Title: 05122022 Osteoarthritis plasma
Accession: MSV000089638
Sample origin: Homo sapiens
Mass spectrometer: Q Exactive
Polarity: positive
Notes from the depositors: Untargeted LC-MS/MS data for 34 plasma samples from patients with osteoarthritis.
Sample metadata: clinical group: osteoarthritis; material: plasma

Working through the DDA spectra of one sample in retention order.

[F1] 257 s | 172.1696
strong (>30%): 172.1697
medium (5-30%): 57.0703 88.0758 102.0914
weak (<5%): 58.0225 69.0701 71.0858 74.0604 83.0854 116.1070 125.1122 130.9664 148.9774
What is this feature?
Likely formula C10H21NO ([M+H]+, ion C10H22NO+).
Assigned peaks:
  172.1697: C10H22NO+ (precursor)
  116.1070: C6H14NO+ (C4H8 lost)
  102.0914: C5H12NO+ (C5H10 lost)
  88.0758: C4H10NO+ (C6H12 lost)
  83.0854: C6H11+ (C4H11NO lost)
  74.0604: C3H8NO+ (C7H14 lost)
  71.0858: C5H11+
  69.0701: C5H9+
  57.0703: C4H9+
Structure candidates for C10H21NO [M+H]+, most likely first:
  Decanamide, CCCCCCCCCC(N)=O (49%)
  something else (51%)

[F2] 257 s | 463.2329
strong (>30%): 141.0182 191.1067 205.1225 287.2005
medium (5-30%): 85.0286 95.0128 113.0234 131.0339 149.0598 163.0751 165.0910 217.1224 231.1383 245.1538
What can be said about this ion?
Composition C25H35O8+; not identified further.
Assigned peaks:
  287.2005: C19H27O2+
  245.1538: C16H21O2+
  231.1383: C15H19O2+
  217.1224: C14H17O2+
  205.1225: C13H17O2+
  191.1067: C12H15O2+
  165.0910: C10H13O2+
  163.0751: C10H11O2+
  149.0598: C9H9O2+
  141.0182: C6H5O4+
  131.0339: C5H7O4+
  113.0234: C5H5O3+
  95.0128: C5H3O2+
  85.0286: C4H5O2+

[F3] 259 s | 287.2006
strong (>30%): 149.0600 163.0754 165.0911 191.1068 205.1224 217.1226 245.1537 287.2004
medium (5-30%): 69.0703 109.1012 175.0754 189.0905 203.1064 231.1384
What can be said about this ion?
Composition C19H27O2+; not identified further. Class: Prenol lipids.
Assigned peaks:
  287.2004: C19H27O2+ (precursor)
  245.1537: C16H21O2+ (C3H6 lost)
  231.1384: C15H19O2+ (C4H8 lost)
  217.1226: C14H17O2+ (C5H10 lost)
  205.1224: C13H17O2+ (C6H10 lost)
  203.1064: C13H15O2+ (C6H12 lost)
  191.1068: C12H15O2+ (C7H12 lost)
  189.0905: C12H13O2+ (C7H14 lost)
  175.0754: C11H11O2+
  165.0911: C10H13O2+
  163.0754: C10H11O2+
  149.0600: C9H9O2+
  109.1012: C8H13+
  69.0703: C5H9+

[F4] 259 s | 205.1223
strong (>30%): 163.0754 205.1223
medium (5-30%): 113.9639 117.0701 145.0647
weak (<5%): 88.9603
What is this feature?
Likely formula C13H16O2 ([M+H]+, ion C13H17O2+).
Assigned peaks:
  205.1223: C13H17O2+ (precursor)
  163.0754: C10H11O2+ (C3H6 lost)
  145.0647: C10H9O+ (C3H8O lost)
  117.0701: C9H9+ (C4H8O2 lost)

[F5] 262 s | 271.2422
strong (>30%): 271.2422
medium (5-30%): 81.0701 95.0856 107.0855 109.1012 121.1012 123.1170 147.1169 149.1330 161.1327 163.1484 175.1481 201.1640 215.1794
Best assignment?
Composition C20H31+; not identified further.
Assigned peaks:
  271.2422: C20H31+ (precursor)
  215.1794: C16H23+ (C4H8 lost)
  201.1640: C15H21+ (C5H10 lost)
  175.1481: C13H19+ (C7H12 lost)
  163.1484: C12H19+
  161.1327: C12H17+
  149.1330: C11H17+
  147.1169: C11H15+
  123.1170: C9H15+
  121.1012: C9H13+
  109.1012: C8H13+
  107.0855: C8H11+
  95.0856: C7H11+
  81.0701: C6H9+

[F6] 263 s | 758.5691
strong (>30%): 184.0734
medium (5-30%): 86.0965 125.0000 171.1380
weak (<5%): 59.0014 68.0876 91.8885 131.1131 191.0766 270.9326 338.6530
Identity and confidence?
Lipid: PC 34:2 (C42H80NO8P, [M+H]+).
Assigned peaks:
  184.0734: C5H15NO4P+
  171.1380: C10H19O2+
  125.0000: C2H6O4P+
  86.0965: C5H12N+

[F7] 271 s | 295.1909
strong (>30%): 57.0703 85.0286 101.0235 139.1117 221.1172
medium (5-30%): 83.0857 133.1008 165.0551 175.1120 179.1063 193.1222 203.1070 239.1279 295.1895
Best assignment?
Likely formula C17H26O4 ([M+H]+, ion C17H27O4+).
Assigned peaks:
  295.1895: C17H27O4+ (precursor)
  239.1279: C13H19O4+ (C4H8 lost)
  221.1172: C13H17O3+ (C4H10O lost)
  193.1222: C12H17O2+
  179.1063: C11H15O2+
  175.1120: C12H15O+
  165.0551: C9H9O3+
  139.1117: C9H15O+
  133.1008: C10H13+
  101.0235: C4H5O3+
  85.0286: C4H5O2+
  83.0857: C6H11+
  57.0703: C4H9+

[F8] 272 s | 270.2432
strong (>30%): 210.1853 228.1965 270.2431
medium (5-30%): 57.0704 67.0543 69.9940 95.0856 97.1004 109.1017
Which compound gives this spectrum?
Composition C16H32NO2+; not identified further.
Assigned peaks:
  270.2431: C16H32NO2+ (precursor)
  228.1965: C13H26NO2+ (C3H6 lost)
  210.1853: C13H24NO+ (C3H8O lost)
  109.1017: C8H13+
  97.1004: C7H13+
  95.0856: C7H11+
  67.0543: C5H7+
  57.0704: C4H9+

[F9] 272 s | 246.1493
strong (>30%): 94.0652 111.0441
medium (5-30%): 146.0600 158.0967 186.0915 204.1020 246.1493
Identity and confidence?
Likely formula C15H19NO2 ([M+H]+, ion C15H20NO2+).
Assigned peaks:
  246.1493: C15H20NO2+ (precursor)
  204.1020: C12H14NO2+ (C3H6 lost)
  186.0915: C12H12NO+ (C3H8O lost)
  158.0967: C11H12N+ (C4H8O2 lost)
  146.0600: C9H8NO+
  111.0441: C6H7O2+
  94.0652: C6H8N+

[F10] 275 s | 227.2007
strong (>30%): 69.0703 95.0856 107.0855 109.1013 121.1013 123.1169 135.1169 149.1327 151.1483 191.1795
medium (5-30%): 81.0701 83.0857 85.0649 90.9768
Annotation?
Likely formula C14H26O2 ([M+H]+, ion C14H27O2+).
Assigned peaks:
  191.1795: C14H23+ (2 H2O lost)
  151.1483: C11H19+ (C3H8O2 lost)
  149.1327: C11H17+ (C3H10O2 lost)
  123.1169: C9H15+
  121.1013: C9H13+
  109.1013: C8H13+
  107.0855: C8H11+
  95.0856: C7H11+
  85.0649: C5H9O+
  83.0857: C6H11+
  81.0701: C6H9+
  69.0703: C5H9+

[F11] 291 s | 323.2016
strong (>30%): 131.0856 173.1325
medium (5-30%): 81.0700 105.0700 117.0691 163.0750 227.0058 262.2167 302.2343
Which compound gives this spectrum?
Composition C22H27O2+; not identified further.
Assigned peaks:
  173.1325: C13H17+
  163.0750: C10H11O2+
  131.0856: C10H11+
  117.0691: C9H9+
  105.0700: C8H9+
  81.0700: C6H9+

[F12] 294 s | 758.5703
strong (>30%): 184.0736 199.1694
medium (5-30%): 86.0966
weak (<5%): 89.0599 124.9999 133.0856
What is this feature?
PC 34:2, C42H80NO8P, [M+H]+; phosphatidylcholine by its class-specific fragments.
Assigned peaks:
  199.1694: C12H23O2+
  184.0736: C5H15NO4P+
  124.9999: C2H6O4P+
  86.0966: C5H12N+

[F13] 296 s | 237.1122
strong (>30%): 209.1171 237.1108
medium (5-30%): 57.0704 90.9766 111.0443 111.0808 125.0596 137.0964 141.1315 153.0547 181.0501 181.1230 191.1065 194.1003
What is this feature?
Composition C13H17O4+; not identified further.
Assigned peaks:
  237.1108: C13H17O4+ (precursor)
  209.1171: C12H17O3+ (CO lost)
  191.1065: C12H15O2+ (CH2O2 lost)
  181.1230: C11H17O2+ (C2O2 lost)
  181.0501: C9H9O4+ (C4H8 lost)
  153.0547: C8H9O3+ (C5H8O lost)
  137.0964: C9H13O+
  125.0596: C7H9O2+
  111.0808: C7H11O+
  111.0443: C6H7O2+
  57.0704: C4H9+

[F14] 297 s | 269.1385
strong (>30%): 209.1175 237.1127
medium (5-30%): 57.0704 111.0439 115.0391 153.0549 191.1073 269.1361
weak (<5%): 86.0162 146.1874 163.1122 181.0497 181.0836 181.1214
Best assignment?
Likely formula C14H20O5 ([M+H]+, ion C14H21O5+).
Assigned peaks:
  269.1361: C14H21O5+ (precursor)
  237.1127: C13H17O4+ (CH4O lost)
  209.1175: C12H17O3+ (C2H4O2 lost)
  191.1073: C12H15O2+ (C2H6O3 lost)
  181.1214: C11H17O2+ (C3H4O3 lost)
  163.1122: C11H15O+
  153.0549: C8H9O3+
  115.0391: C5H7O3+
  111.0439: C6H7O2+
  57.0704: C4H9+
Structure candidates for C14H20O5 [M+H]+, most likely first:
  methyl 5-(4,4-dimethyl-2,6-dioxocyclohexyl)-5-oxopentanoate, COC(=O)CCCC(=O)C1C(=O)CC(C)(C)CC1=O (18%)
  COC(=O)CC1CCOC(=O)C12CC(C)(C)CC2=O (12%)
  COC(=O)CCC(O)=C1C(=O)CC(C)(C)C(C)C1=O (in silico) (4%)
  something else (66%)

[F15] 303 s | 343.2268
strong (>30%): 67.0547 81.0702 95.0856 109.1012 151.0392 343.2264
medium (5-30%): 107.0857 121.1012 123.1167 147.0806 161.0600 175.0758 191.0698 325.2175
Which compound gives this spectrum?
Formula C22H30O3, ion [M+H]+. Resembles 2-Hydroxy-6-[(8Z,11Z)-8,11,14-pentadecatrien-1-yl]benzoic acid (C=CCC=CCC=CCCCCCCCc1cccc(O)c1C(=O)O) but not peak for peak; possibly an isomer. Chain, branch and double-bond positions are not determined. Belongs to Benzene and substituted derivatives.
Assigned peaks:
  343.2264: C22H31O3+ (precursor)
  325.2175: C22H29O2+ (H2O lost)
  191.0698: C11H11O3+
  175.0758: C11H11O2+
  161.0600: C10H9O2+
  151.0392: C8H7O3+
  147.0806: C10H11O+
  123.1167: C9H15+
  121.1012: C9H13+
  109.1012: C8H13+
  107.0857: C8H11+
  95.0856: C7H11+
  81.0702: C6H9+

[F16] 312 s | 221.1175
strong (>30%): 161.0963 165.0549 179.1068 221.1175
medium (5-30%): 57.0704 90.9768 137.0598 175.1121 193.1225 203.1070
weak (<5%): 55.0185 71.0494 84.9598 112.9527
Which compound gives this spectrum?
Composition C13H17O3+; not identified further.
Assigned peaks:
  221.1175: C13H17O3+ (precursor)
  203.1070: C13H15O2+ (H2O lost)
  193.1225: C12H17O2+ (CO lost)
  179.1068: C11H15O2+ (C2H2O lost)
  175.1121: C12H15O+ (CH2O2 lost)
  165.0549: C9H9O3+ (C4H8 lost)
  161.0963: C11H13O+ (C2H4O2 lost)
  137.0598: C8H9O2+ (C5H8O lost)
  57.0704: C4H9+

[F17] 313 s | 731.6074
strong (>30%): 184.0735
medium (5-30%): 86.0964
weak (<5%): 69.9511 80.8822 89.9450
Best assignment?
SM 36:1;O2, C41H83N2O6P, [M+H]+; sphingomyelin by its class-specific fragments.
Assigned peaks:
  184.0735: C5H15NO4P+
  86.0964: C5H12N+

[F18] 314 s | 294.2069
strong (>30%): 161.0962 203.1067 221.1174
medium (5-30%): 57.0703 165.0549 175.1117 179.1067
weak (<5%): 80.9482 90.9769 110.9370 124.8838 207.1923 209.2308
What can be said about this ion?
Composition C17H28NO3+; not identified further. Class: Benzene and substituted derivatives.
Assigned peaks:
  221.1174: C13H17O3+ (C4H11N lost)
  179.1067: C11H15O2+
  175.1117: C12H15O+
  165.0549: C9H9O3+
  161.0962: C11H13O+
  57.0703: C4H9+

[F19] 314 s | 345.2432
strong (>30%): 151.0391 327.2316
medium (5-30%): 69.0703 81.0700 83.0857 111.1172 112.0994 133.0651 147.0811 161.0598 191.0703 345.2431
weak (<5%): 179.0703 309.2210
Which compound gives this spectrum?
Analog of Ginkgolic acid (CCCCCCC=CCCCCCCCc1cccc(O)c1C(=O)O); mass difference -2.0157, -H2. (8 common, 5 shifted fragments) So [M+H]+ of C22H32O3. Likely change: two fewer hydrogens (one more ring or double bond). The link is tentative.
Assigned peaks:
  345.2431: C22H33O3+ (precursor)
  327.2316: C22H31O2+ (H2O lost)
  309.2210: C22H29O+ (2 H2O lost)
  191.0703: C11H11O3+
  179.0703: C10H11O3+
  161.0598: C10H9O2+
  151.0391: C8H7O3+
  147.0811: C10H11O+
  133.0651: C9H9O+
  111.1172: C8H15+
  83.0857: C6H11+
  81.0700: C6H9+
  69.0703: C5H9+

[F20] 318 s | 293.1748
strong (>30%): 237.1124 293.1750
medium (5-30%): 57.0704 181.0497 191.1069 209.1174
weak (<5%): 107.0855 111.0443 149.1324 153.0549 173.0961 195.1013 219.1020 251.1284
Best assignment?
Likely formula C17H24O4 ([M+H]+, ion C17H25O4+).
Assigned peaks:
  293.1750: C17H25O4+ (precursor)
  251.1284: C14H19O4+ (C3H6 lost)
  237.1124: C13H17O4+ (C4H8 lost)
  219.1020: C13H15O3+ (C4H10O lost)
  209.1174: C12H17O3+ (C5H8O lost)
  195.1013: C11H15O3+ (C6H10O lost)
  191.1069: C12H15O2+
  181.0497: C9H9O4+
  173.0961: C12H13O+
  153.0549: C8H9O3+
  149.1324: C11H17+
  111.0443: C6H7O2+
  107.0855: C8H11+
  57.0704: C4H9+

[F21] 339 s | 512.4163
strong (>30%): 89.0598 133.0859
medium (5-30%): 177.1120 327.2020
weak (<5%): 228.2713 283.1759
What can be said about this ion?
Likely formula C26H54O8 ([M+NH4]+, ion C26H58NO8+). Class: Organooxygen compounds.
Assigned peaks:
  327.2020: C14H31O8+
  177.1120: C8H17O4+
  133.0859: C6H13O3+
  89.0598: C4H9O2+
Structure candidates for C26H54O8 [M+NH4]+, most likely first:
  Dodecylheptaglycol, CCCCCCCCCCCCOCCOCCOCCOCCOCCOCCOCCO (30%)
  CCCCCCCCCCC(C)OCCOCCOCCOCCOCCOCCOCCO (in silico) (5%)
  something else (65%)

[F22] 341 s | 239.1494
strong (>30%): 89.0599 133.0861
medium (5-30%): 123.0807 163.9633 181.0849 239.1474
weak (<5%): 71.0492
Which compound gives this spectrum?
Composition C10H23O6+; not identified further. Class: Organooxygen compounds. Possibly formed in the source.
Assigned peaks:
  239.1474: C10H23O6+ (precursor)
  133.0861: C6H13O3+
  123.0807: C8H11O+
  89.0599: C4H9O2+
  71.0492: C4H7O+

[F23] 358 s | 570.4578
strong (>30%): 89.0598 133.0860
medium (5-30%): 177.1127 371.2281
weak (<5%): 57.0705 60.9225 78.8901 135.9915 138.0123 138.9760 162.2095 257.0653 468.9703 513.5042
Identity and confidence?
Likely formula C29H60O9 ([M+NH4]+, ion C29H64NO9+). Class: Organooxygen compounds.
Assigned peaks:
  371.2281: C16H35O9+
  177.1127: C8H17O4+
  133.0860: C6H13O3+
  89.0598: C4H9O2+
Structure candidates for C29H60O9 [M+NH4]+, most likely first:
  CCCCCCCCCCCC(C)OCCOCCOCCOCCOCCOCCOCCOCCO (26%)
  CCCCCCCCCCCCCOCCOCCOCCOCCOCCOCCOCCOCCO (14%)
  CCCCCCCCCCC(CC)OCCOCCOCCOCCOCCOCCOCCOCCO (in silico) (4%)
  CCCCCCC(CCCCCC)OCCOCCOCCOCCOCCOCCOCCOCCO (in silico) (3%)
  something else (53%)

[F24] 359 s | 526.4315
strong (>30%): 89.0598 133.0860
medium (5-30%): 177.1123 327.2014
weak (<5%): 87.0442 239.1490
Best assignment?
Likely formula C27H56O8 ([M+NH4]+, ion C27H60NO8+). Class: Organooxygen compounds.
Assigned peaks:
  327.2014: C14H31O8+
  239.1490: C10H23O6+
  87.0442: C4H7O2+
Structure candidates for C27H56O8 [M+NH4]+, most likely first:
  CCCCCCCCCCCCCOCCOCCOCCOCCOCCOCCOCCO (19%)
  CCCCCCCCCCCC(C)OCCOCCOCCOCCOCCOCCOCCO (in silico) (10%)
  something else (71%)

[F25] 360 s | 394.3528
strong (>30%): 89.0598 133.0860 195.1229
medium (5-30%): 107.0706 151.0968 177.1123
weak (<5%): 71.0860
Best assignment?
Likely formula C21H44O5 ([M+NH4]+, ion C21H48NO5+). Class: Organooxygen compounds.
Assigned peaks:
  195.1229: C8H19O5+
  151.0968: C6H15O4+
  107.0706: C4H11O3+
  71.0860: C5H11+
Structure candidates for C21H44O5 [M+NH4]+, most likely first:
  2-[2-[2-(2-tridecoxyethoxy)ethoxy]ethoxy]ethanol, CCCCCCCCCCCCCOCCOCCOCCOCCO (13%)
  2-[2-[2-(2-tridecan-7-yloxyethoxy)ethoxy]ethoxy]ethanol, CCCCCCC(CCCCCC)OCCOCCOCCOCCO (6%)
  CCCCCCCCCCCC(C)OCCOCCOCCOCCO (in silico) (4%)
  something else (77%)

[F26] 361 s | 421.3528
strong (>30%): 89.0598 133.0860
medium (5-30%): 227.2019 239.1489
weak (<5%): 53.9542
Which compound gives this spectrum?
Likely formula C23H48O6 ([M+H]+, ion C23H49O6+). Class: Organooxygen compounds.
Assigned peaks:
  239.1489: C10H23O6+
Structure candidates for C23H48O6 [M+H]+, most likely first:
  2-[2-[2-[2-(2-tridecoxyethoxy)ethoxy]ethoxy]ethoxy]ethanol, CCCCCCCCCCCCCOCCOCCOCCOCCOCCO (16%)
  CCCCCCCCCCCC(C)OCCOCCOCCOCCOCCO (in silico) (8%)
  something else (76%)

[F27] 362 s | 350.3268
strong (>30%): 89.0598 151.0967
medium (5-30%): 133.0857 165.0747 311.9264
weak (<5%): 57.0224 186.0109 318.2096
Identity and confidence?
Likely formula C19H40O4 ([M+NH4]+, ion C19H44NO4+). Class: Organooxygen compounds.
Assigned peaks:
  151.0967: C6H15O4+
Structure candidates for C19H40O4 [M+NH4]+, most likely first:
  2-[2-(2-tridecoxyethoxy)ethoxy]ethanol, CCCCCCCCCCCCCOCCOCCOCCO (50%)
  2-[2-(2-tridecan-2-yloxyethoxy)ethoxy]ethanol, CCCCCCCCCCCC(C)OCCOCCOCCO (9%)
  something else (41%)

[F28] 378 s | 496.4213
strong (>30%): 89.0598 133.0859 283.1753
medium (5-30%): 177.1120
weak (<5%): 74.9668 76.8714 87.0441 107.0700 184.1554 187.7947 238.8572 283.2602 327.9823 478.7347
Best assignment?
Likely formula C26H54O7 ([M+NH4]+, ion C26H58NO7+). Class: Organooxygen compounds.
Assigned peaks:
  283.1753: C12H27O7+
Structure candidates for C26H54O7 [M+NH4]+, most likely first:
  3,6,9,12,15,18-Hexaoxadotriacontan-1-ol, CCCCCCCCCCCCCCOCCOCCOCCOCCOCCOCCO (30%)
  CCCCCCCCCCCCC(C)OCCOCCOCCOCCOCCOCCO (in silico) (7%)
  something else (63%)

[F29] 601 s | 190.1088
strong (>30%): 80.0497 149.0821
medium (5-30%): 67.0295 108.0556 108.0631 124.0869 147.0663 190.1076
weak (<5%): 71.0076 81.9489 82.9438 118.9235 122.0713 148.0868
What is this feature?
Composition C9H12N5+; not identified further.
Assigned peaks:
  190.1076: C9H12N5+ (precursor)
  149.0821: C7H9N4+ (C2H3N lost)
  148.0868: C8H10N3+ (CH2N2 lost)
  147.0663: C7H7N4+ (C2H5N lost)
  124.0869: C6H10N3+ (C3H2N2 lost)
  108.0556: C5H6N3+ (C4H6N2 lost)
  80.0497: C5H6N+
  67.0295: C3H3N2+

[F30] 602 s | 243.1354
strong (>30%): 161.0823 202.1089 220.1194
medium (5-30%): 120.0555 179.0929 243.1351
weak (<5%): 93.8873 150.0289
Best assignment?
Composition C12H15N6+; not identified further. Another ion of the same compound would help confirm this.
Assigned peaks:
  243.1351: C12H15N6+ (precursor)
  202.1089: C10H12N5+ (C2H3N lost)
  161.0823: C8H9N4+ (C4H6N2 lost)
  120.0555: C6H6N3+

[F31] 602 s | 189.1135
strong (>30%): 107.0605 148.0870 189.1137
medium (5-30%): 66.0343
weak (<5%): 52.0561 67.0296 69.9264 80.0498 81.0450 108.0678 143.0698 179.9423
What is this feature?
Composition C10H13N4+; not identified further.
Assigned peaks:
  189.1137: C10H13N4+ (precursor)
  148.0870: C8H10N3+ (C2H3N lost)
  107.0605: C6H7N2+ (C4H6N2 lost)
  66.0343: C4H4N+

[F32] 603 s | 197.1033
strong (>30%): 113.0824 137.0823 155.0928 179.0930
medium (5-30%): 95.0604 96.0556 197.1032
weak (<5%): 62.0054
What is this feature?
Likely formula C8H12N4O2 ([M+H]+, ion C8H13N4O2+).
Assigned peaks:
  197.1032: C8H13N4O2+ (precursor)
  179.0930: C8H11N4O+ (H2O lost)
  155.0928: C6H11N4O+ (C2H2O lost)
  137.0823: C6H9N4+ (C2H4O2 lost)
  113.0824: C4H9N4+ (C4H4O2 lost)
  96.0556: C4H6N3+
  95.0604: C5H7N2+
